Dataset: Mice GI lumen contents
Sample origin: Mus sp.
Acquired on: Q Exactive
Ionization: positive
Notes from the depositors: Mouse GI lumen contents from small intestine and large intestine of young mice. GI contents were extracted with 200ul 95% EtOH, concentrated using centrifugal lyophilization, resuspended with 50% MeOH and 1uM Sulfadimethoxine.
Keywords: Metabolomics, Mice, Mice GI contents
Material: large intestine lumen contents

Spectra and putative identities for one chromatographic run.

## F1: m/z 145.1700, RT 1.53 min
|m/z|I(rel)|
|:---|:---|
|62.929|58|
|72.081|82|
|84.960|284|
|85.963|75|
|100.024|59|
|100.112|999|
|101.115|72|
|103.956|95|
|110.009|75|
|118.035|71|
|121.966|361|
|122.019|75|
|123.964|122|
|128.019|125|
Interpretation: Ion C8H21N2+, likely [M+H]+ of C8H20N2; structure open. Likely class: Organonitrogen compounds. (p = 0.90).
Ranked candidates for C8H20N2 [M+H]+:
  N,N'-diethylbutane-1,4-diamine, CCNCCCCNCC 0.27
  not listed 0.73
Fragment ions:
  100.112 C6H14N+ (C2H7N lost)
  72.081 C4H10N+ (C4H11N lost)

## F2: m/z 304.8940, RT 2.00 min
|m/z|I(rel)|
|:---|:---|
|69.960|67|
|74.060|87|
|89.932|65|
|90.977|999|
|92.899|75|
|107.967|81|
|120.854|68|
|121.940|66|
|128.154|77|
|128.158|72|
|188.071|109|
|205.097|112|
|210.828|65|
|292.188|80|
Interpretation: Not annotated.

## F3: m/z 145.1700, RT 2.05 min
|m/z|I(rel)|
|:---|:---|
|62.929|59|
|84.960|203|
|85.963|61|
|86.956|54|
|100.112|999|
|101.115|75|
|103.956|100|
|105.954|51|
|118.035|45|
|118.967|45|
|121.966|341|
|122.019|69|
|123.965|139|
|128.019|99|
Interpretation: Ion C8H21N2+, likely [M+H]+ of C8H20N2; structure open. Likely class: Organonitrogen compounds. (p = 0.91).
Ranked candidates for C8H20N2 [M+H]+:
  N,N'-diethylbutane-1,4-diamine, CCNCCCCNCC 0.27
  not listed 0.73
Fragment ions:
  100.112 C6H14N+ (C2H7N lost)

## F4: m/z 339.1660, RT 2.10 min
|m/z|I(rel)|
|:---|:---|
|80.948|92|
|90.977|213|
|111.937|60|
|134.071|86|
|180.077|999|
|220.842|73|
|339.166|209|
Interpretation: Unknown.

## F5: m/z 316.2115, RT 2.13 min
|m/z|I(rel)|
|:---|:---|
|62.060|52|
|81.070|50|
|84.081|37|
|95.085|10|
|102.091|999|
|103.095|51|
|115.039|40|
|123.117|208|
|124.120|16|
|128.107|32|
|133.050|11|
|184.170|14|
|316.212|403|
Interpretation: Ion C16H30NO5+, likely [M+H]+ of C16H29NO5; structure open. (p = 0.92).
Ranked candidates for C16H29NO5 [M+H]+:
  COC(=O)CCC(=O)OCCN1C(C)(C)CC(O)CC1(C)C 0.11
  CC1(C)CC(OC(=O)CCCC(=O)O)CC(C)(C)N1CCO (in silico) 0.03
  COC(=O)CCC(=O)OC1CC(C)(C)N(CCO)C(C)(C)C1 (in silico) 0.03
  not listed 0.83
Fragment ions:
  316.212 C16H30NO5+ (precursor)
  123.117 C9H15+ (C7H15NO5 lost)
  102.091 C5H12NO+
  81.070 C6H9+
  62.060 C2H8NO+

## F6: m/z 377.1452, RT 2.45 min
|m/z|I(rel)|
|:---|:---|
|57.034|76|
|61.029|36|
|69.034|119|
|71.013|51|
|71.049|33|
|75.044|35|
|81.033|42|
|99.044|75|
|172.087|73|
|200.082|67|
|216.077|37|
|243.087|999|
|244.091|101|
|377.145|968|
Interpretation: Level 2: Riboflavin | C17H20N4O6 | [M+H]+ | Cc1cc2nc3c(=O)[nH]c(=O)nc-3n(CC(O)C(O)C(O)CO)c2cc1C.
Fragment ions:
  377.145 C17H21N4O6+ (precursor)
  216.077 C11H10N3O2+ (C6H11NO4 lost)
  200.082 C11H10N3O+ (C6H11NO5 lost)
  172.087 C10H10N3+
  99.044 C5H7O2+
  81.033 C5H5O+
  75.044 C3H7O2+
  71.049 C4H7O+
  71.013 C3H3O2+
  69.034 C4H5O+
  61.029 C2H5O2+
  57.034 C3H5O+

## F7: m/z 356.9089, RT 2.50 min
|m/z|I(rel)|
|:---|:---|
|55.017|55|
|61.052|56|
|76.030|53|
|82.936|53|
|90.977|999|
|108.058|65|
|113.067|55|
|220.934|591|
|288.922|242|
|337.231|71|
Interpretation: No confident match or formula.

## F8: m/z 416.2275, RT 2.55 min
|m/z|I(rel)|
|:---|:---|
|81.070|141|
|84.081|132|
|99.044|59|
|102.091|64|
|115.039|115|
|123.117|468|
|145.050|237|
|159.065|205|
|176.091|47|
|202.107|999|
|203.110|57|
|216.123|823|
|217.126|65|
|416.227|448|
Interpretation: Ion C20H34NO8+, likely [M+H]+ of C20H33NO8; structure open. (p = 0.95).
Fragment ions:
  416.227 C20H34NO8+ (precursor)
  216.123 C10H18NO4+
  202.107 C9H16NO4+
  176.091 C7H14NO4+
  159.065 C7H11O4+
  145.050 C6H9O4+
  123.117 C9H15+
  115.039 C5H7O3+
  102.091 C5H12NO+
  99.044 C5H7O2+
  84.081 C5H10N+
  81.070 C6H9+

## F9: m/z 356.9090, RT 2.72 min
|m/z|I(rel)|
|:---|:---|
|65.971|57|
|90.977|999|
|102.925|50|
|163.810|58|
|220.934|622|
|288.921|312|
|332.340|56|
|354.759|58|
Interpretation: Not annotated.

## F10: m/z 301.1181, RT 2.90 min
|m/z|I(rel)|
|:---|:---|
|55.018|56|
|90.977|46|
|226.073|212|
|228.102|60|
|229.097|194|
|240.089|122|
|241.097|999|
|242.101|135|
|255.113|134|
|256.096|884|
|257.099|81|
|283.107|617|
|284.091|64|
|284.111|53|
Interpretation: Ion formula C16H17N2O4+; adduct and structure open. (p = 1.00).
Fragment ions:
  284.091 C16H14NO4+ (NH3 lost)
  283.107 C16H15N2O3+ (H2O lost)
  256.096 C15H14NO3+ (CH3NO lost)
  255.113 C15H15N2O2+ (CH2O2 lost)
  241.097 C14H13N2O2+ (C2H4O2 lost)
  240.089 C14H12N2O2+•
  229.097 C13H13N2O2+ (C3H4O2 lost)
  228.102 C14H14NO2+ (C2H3NO2 lost)
  226.073 C13H10N2O2+•
  55.018 C3H3O+

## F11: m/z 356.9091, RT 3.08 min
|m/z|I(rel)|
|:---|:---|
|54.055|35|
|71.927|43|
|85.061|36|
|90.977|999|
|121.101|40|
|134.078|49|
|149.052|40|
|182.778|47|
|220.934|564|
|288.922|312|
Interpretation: Unassigned.

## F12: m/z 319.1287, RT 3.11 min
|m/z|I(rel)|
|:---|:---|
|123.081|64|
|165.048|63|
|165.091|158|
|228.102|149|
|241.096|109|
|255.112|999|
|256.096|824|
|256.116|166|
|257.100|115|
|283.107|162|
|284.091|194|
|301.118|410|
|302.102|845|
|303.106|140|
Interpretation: Ion C16H19N2O5+, likely [M+H]+ of C16H18N2O5; structure open. (p = 0.88).
Ranked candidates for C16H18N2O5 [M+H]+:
  C=CC1=C(C)C(=O)NC1=CC1(O)NC(=O)C(CCC(=O)O)=C1C 0.16
  C=CC1=C(C)C(=O)NC1(O)C=C1NC(=O)C(CCC(=O)O)=C1C 0.15
  C=CC1=C(C)C(O)(C=C2NC(=O)C(CCC(=O)O)=C2C)NC1=O 0.12
  C=CC1=C(C)C(=CC2(O)NC(=O)C(CCC(=O)O)=C2C)NC1=O 0.12
  not listed 0.45
Fragment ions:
  302.102 C16H16NO5+ (NH3 lost)
  301.118 C16H17N2O4+ (H2O lost)
  284.091 C16H14NO4+ (H2O + NH3 lost)
  283.107 C16H15N2O3+ (2 H2O lost)
  256.096 C15H14NO3+ (CH5NO2 lost)
  255.112 C15H15N2O2+ (CH2O2 + H2O lost)
  228.102 C14H14NO2+ (C2H5NO3 lost)
  165.091 C10H13O2+ (C6H6N2O3 lost)
  123.081 C8H11O+ (C8H8N2O4 lost)

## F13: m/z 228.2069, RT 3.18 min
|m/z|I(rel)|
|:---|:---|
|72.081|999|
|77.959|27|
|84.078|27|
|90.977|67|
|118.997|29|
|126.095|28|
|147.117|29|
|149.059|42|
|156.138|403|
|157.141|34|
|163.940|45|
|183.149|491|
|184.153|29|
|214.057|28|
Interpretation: Ion formula C12H26N3O+; adduct and structure open. (p = 0.92).
Fragment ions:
  183.149 C10H19N2O+ (C2H7N lost)
  156.138 C9H18NO+ (C3H8N2 lost)
  72.081 C4H10N+ (C8H16N2O lost)

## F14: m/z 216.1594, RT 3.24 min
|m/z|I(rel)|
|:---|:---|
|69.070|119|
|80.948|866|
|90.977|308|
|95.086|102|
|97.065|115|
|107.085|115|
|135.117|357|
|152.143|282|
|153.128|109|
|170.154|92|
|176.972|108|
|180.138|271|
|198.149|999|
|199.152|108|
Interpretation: Ion formula C11H22NO3+; adduct and structure open. (p = 1.00).
Fragment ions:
  198.149 C11H20NO2+ (H2O lost)
  180.138 C11H18NO+ (2 H2O lost)
  170.154 C10H20NO+ (CH2O2 lost)
  153.128 C10H17O+ (CH5NO2 lost)
  152.143 C10H18N+ (CH2O2 + H2O lost)
  135.117 C10H15+ (CH7NO3 lost)
  107.085 C8H11+ (C3H11NO3 lost)
  97.065 C6H9O+ (C5H13NO2 lost)
  95.086 C7H11+ (C4H11NO3 lost)
  69.070 C5H9+ (C6H13NO3 lost)

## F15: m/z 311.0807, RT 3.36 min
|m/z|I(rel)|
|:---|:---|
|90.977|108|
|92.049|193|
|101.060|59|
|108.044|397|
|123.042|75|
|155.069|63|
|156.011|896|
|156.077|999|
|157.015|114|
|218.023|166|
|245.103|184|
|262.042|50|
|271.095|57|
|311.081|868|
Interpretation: [M+H]+, C12H14N4O4S, COc1cc(NS(=O)(=O)c2ccc(N)cc2)nc(OC)n1, Sulfadimethoxine [level 2] Could also be Sulfadoxine (COc1ncnc(NS(=O)(=O)c2ccc(N)cc2)c1OC).
Fragment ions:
  311.081 C12H15N4O4S+ (precursor)
  245.103 C12H13N4O2+ (H2O2S lost)
  218.023 C6H8N3O4S+ (C6H7N lost)
  156.077 C6H10N3O2+ (C6H5NO2S lost)
  156.011 C6H6NO2S+ (C6H9N3O2 lost)
  108.044 C6H6NO+
  92.049 C6H6N+

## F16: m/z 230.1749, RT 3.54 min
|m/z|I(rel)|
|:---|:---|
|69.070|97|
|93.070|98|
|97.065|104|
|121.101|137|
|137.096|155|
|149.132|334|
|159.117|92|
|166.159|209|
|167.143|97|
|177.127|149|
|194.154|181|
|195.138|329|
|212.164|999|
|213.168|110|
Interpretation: Ion C12H24NO3+, likely [M+H]+ of C12H23NO3; structure open. (p = 0.96).
Ranked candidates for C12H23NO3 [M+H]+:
  12-amino-12-oxododecanoic acid, NC(=O)CCCCCCCCCCC(=O)O (in silico) 0.21
  not listed 0.79
Fragment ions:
  212.164 C12H22NO2+ (H2O lost)
  195.138 C12H19O2+ (H2O + NH3 lost)
  194.154 C12H20NO+ (2 H2O lost)
  177.127 C12H17O+ (2 H2O + NH3 lost)
  167.143 C11H19O+ (CH5NO2 lost)
  166.159 C11H20N+ (CH2O2 + H2O lost)
  159.117 C12H15+ (H9NO3 lost)
  149.132 C11H17+ (CH7NO3 lost)
  137.096 C9H13O+ (C3H11NO2 lost)
  121.101 C9H13+ (C3H11NO3 lost)
  97.065 C6H9O+ (C6H15NO2 lost)
  93.070 C7H9+ (C5H15NO3 lost)
  69.070 C5H9+ (C7H15NO3 lost)

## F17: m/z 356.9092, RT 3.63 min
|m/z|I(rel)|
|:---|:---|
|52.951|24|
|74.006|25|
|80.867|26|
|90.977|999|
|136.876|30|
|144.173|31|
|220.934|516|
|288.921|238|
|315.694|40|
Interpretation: Unassigned.

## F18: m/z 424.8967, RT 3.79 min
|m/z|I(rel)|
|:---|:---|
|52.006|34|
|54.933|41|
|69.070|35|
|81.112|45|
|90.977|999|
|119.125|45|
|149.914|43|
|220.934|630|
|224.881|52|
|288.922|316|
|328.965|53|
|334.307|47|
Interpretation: No confident match or formula.

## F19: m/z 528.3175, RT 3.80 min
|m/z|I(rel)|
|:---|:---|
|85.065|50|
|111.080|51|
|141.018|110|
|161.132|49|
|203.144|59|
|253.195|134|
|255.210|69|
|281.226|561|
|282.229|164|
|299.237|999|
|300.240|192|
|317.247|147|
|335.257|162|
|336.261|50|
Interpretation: Ion C27H46NO9+, likely [M+NH4]+ of C27H42O9; structure open. (p = 0.94).
Fragment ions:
  335.257 C21H35O3+ (C6H11NO6 lost)
  317.247 C21H33O2+
  299.237 C21H31O+
  281.226 C21H29+
  255.210 C19H27+
  253.195 C19H25+
  203.144 C14H19O+
  161.132 C12H17+
  141.018 C6H5O4+
  111.080 C7H11O+
  85.065 C5H9O+

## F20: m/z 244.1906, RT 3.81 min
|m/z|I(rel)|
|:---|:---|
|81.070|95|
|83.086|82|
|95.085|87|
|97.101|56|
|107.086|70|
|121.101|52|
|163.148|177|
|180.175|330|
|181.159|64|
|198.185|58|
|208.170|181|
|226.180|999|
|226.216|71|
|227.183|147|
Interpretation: Ion C13H26NO3+, likely [M+H]+ of C13H25NO3; structure open. (p = 0.98).
Ranked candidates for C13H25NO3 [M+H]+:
  13-amino-13-oxotridecanoic acid, NC(=O)CCCCCCCCCCCC(=O)O (in silico) 0.21
  not listed 0.79
Fragment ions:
  226.180 C13H24NO2+ (H2O lost)
  208.170 C13H22NO+ (2 H2O lost)
  198.185 C12H24NO+ (CH2O2 lost)
  181.159 C12H21O+ (CH5NO2 lost)
  180.175 C12H22N+ (CH2O2 + H2O lost)
  163.148 C12H19+ (CH7NO3 lost)
  121.101 C9H13+ (C4H13NO3 lost)
  107.086 C8H11+ (C5H15NO3 lost)
  97.101 C7H13+ (C6H13NO3 lost)
  95.085 C7H11+ (C6H15NO3 lost)
  83.086 C6H11+ (C7H15NO3 lost)
  81.070 C6H9+ (C7H17NO3 lost)

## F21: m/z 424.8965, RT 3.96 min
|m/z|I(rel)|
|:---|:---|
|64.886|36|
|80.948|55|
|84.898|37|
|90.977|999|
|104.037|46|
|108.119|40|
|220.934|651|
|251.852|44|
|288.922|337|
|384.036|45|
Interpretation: No confident match or formula.

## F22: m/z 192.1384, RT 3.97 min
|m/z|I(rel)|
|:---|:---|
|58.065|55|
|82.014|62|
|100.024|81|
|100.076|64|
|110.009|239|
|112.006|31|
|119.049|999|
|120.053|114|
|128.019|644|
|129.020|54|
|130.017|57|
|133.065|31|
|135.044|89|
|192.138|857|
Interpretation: Ion formula C12H18NO+; adduct and structure open. (p = 1.00).
Fragment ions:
  192.138 C12H18NO+ (precursor)
  119.049 C8H7O+ (C4H11N lost)
  100.076 C5H10NO+ (C7H8 lost)
  58.065 C3H8N+ (C9H10O lost)

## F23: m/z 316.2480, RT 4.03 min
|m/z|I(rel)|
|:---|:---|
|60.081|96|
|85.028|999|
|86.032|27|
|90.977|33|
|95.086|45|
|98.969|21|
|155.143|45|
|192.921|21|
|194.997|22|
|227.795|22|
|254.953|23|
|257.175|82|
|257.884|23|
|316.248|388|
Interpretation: [M+H]+ of CAR 10:0, C17H33NO4; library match, given at the level the spectrum supports.
Fragment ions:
  316.248 C17H34NO4+ (precursor)
  257.175 C14H25O4+ (C3H9N lost)
  155.143 C10H19O+ (C7H15NO3 lost)
  95.086 C7H11+
  85.028 C4H5O2+
  60.081 C3H10N+

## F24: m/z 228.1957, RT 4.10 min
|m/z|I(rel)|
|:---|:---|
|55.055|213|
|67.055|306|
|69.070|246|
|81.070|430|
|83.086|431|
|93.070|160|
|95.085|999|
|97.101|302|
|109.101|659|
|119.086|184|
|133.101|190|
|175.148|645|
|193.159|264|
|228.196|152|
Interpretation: Ion formula C13H26NO2+; adduct and structure open. (p = 1.00).
Fragment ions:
  228.196 C13H26NO2+ (precursor)
  193.159 C13H21O+ (H2O + NH3 lost)
  175.148 C13H19+ (2 H2O + NH3 lost)
  133.101 C10H13+ (C3H13NO2 lost)
  119.086 C9H11+ (C4H15NO2 lost)
  109.101 C8H13+ (C5H13NO2 lost)
  97.101 C7H13+ (C6H13NO2 lost)
  95.085 C7H11+ (C6H15NO2 lost)
  93.070 C7H9+ (C6H17NO2 lost)
  83.086 C6H11+ (C7H15NO2 lost)
  81.070 C6H9+ (C7H17NO2 lost)
  69.070 C5H9+ (C8H17NO2 lost)
  67.055 C5H7+ (C8H19NO2 lost)
  55.055 C4H7+ (C9H19NO2 lost)

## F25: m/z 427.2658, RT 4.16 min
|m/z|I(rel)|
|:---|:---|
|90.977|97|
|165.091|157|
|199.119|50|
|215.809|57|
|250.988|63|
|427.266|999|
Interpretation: No annotation.

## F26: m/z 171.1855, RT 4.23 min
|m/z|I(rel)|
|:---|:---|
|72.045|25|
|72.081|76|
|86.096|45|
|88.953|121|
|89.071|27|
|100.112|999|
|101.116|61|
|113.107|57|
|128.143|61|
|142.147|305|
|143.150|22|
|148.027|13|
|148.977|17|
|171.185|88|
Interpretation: Ion C10H23N2+, likely [M+H]+ of C10H22N2; structure open. (p = 0.89).
Ranked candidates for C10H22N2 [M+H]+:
  N,N,N',N'-tetraethylethene-1,2-diamine, CCN(C=CN(CC)CC)CC 0.17
  not listed 0.83
Fragment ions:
  171.185 C10H23N2+ (precursor)
  128.143 C8H18N+ (C2H5N lost)
  113.107 C6H13N2+ (C4H10 lost)
  100.112 C6H14N+ (C4H9N lost)
  86.096 C5H12N+ (C5H11N lost)
  72.081 C4H10N+ (C6H13N lost)

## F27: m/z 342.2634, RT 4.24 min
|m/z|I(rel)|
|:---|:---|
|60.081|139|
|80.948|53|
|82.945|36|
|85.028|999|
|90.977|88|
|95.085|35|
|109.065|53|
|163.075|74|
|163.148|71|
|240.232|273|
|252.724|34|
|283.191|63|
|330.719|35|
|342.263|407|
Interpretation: Fragments are those of a acylcarnitine. Mass fits CAR 12:1, C19H35NO4, as [M+H]+.
Fragment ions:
  342.263 C19H36NO4+ (precursor)
  283.191 C16H27O4+ (C3H9N lost)
  240.232 C15H30NO+ (C4H6O3 lost)
  163.148 C12H19+ (C7H17NO4 lost)
  163.075 C10H11O2+ (C9H25NO2 lost)
  109.065 C7H9O+
  85.028 C4H5O2+
  60.081 C3H10N+

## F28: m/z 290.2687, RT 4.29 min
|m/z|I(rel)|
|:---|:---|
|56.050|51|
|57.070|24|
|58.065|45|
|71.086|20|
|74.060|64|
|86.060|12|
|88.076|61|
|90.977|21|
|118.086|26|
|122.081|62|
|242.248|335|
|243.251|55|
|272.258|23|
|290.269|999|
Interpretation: Ion formula C16H36NO3+; adduct and structure open. Likely class: Organonitrogen compounds. (p = 0.99).
Fragment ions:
  290.269 C16H36NO3+ (precursor)
  272.258 C16H34NO2+ (H2O lost)
  242.248 C15H32NO+ (CH4O2 lost)
  122.081 C4H12NO3+ (C12H24 lost)
  118.086 C5H12NO2+ (C11H24O lost)
  88.076 C4H10NO+
  74.060 C3H8NO+
  71.086 C5H11+
  58.065 C3H8N+
  57.070 C4H9+
  56.050 C3H6N+

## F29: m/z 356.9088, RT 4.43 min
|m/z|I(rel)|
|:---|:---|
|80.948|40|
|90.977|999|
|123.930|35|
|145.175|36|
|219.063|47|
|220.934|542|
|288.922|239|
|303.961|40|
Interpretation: Unknown.

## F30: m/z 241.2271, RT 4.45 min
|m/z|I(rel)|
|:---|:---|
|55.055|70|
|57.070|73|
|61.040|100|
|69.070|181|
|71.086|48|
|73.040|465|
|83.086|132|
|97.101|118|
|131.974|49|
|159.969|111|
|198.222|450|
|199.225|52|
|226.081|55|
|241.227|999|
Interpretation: Ion C14H29N2O+, likely [M+H]+ of C14H28N2O; structure open. (p = 0.90).
Ranked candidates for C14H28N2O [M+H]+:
  5,5-dipentyl-1,3-diazinan-2-one, CCCCCC1(CCCCC)CNC(=O)NC1 0.08
  4-undecylimidazolidin-2-one, CCCCCCCCCCCC1CNC(=O)N1 0.08
  not listed 0.84
Fragment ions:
  241.227 C14H29N2O+ (precursor)
  198.222 C13H28N+ (HNCO lost)
  97.101 C7H13+ (C7H16N2O lost)
  83.086 C6H11+ (C8H18N2O lost)
  73.040 C2H5N2O+ (C12H24 lost)
  71.086 C5H11+ (C9H18N2O lost)
  69.070 C5H9+ (C9H20N2O lost)
  57.070 C4H9+ (C10H20N2O lost)
  55.055 C4H7+ (C10H22N2O lost)
